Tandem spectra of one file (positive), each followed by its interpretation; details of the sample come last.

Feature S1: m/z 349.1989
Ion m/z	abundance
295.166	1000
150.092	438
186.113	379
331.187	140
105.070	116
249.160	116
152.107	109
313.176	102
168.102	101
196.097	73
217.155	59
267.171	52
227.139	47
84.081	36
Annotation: Peaks explained: 331.187 C15H27N2O6+, 295.166 C15H23N2O4+, 186.113 C9H16NO3+, 150.092 C9H12NO+. Ion C15H29N2O7+, likely [M+H]+ of C15H28N2O7; structure open. RT 0.9 min.

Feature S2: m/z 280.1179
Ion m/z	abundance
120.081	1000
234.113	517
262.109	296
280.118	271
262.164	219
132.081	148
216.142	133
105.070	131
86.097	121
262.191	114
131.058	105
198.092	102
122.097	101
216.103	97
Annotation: Best ion formula, uncertain: C14H18NO5+. RT 0.9 min.

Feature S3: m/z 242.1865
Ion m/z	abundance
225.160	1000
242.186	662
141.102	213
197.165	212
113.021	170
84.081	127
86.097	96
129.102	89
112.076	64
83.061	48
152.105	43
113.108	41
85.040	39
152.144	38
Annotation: Ion C12H24N3O2+, likely [M+H]+ of C12H23N3O2; structure open. RT 0.9 min.
Possible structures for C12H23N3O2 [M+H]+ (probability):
  3-(4-aminobutyl)-6-(2-methylpropyl)piperazine-2,5-dione, CC(C)CC1NC(=O)C(CCCCN)NC1=O (0.40)
  3-(4-aminobutyl)-6-[(2S)-butan-2-yl]piperazine-2,5-dione, CCC(C)C1NC(=O)C(CCCCN)NC1=O (in silico) (0.10)
  other (0.50)

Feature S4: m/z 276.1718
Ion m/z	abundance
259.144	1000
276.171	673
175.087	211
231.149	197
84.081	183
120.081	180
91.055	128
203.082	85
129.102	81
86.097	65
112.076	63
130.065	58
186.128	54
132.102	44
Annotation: Ion formula C15H22N3O2+; adduct and structure open. RT 1.1 min.
Possible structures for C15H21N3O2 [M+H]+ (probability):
  3-(4-aminobutyl)-6-benzylpiperazine-2,5-dione, NCCCCC1NC(=O)C(Cc2ccccc2)NC1=O (0.41)
  other (0.59)

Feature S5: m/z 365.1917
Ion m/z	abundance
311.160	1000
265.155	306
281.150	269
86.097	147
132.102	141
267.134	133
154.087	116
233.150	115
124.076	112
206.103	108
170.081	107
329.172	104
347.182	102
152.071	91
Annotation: Ion C15H29N2O8+, likely [M+H]+ of C15H28N2O8; structure open. RT 1.2 min.

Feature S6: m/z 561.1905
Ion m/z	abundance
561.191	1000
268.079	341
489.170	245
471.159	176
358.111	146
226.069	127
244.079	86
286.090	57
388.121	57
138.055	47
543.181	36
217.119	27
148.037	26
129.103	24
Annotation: [M+Na]+ of C21H34N2O14: (NAG)(DAM)-None, CC(=O)NC1C(OC2C(COC(C)=O)OC(O)C(NC(C)=O)C2OC(C)C(=O)O)OC(CO)C(O)C1O, or an isomer much like it. RT 1.0 min.
Possible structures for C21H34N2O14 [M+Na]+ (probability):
  (NAG)(DAM)-None, CC(=O)NC1C(OC2C(COC(C)=O)OC(O)C(NC(C)=O)C2OC(C)C(=O)O)OC(CO)C(O)C1O (0.48)
  (DAG)(NAM)-None, CC(=O)NC1C(OC2C(CO)OC(O)C(NC(C)=O)C2OC(C)C(=O)O)OC(COC(C)=O)C(O)C1O (0.07)
  other (0.45)

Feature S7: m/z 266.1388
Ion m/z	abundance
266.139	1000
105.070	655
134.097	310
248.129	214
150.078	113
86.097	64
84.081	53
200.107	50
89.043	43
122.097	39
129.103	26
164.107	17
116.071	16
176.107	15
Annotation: Ion formula C14H20NO4+; adduct and structure open. RT 1.2 min.

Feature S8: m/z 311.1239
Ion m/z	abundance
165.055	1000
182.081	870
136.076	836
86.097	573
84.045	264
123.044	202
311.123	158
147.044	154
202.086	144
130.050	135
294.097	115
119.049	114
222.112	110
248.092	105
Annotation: Characteristic ions: 136.076 tyrosine immonium. Neutral formula C14H18N2O6 ([M+H]+); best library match Glutamyltyrosine, SMILES NC(CCC(O)=NC(Cc1ccc(O)cc1)C(=O)O)C(=O)O. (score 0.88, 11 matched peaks). RT 1.3 min.

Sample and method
Source: Mus musculus
Instrument: Q Exactive
Preparation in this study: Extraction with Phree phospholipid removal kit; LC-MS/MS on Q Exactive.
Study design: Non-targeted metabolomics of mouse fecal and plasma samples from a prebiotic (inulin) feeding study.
Treatment: inulin prebiotic
Extract: Phree phospholipid removal kit
Material: feces
Project: Plasma and Fecal Samples
Accession: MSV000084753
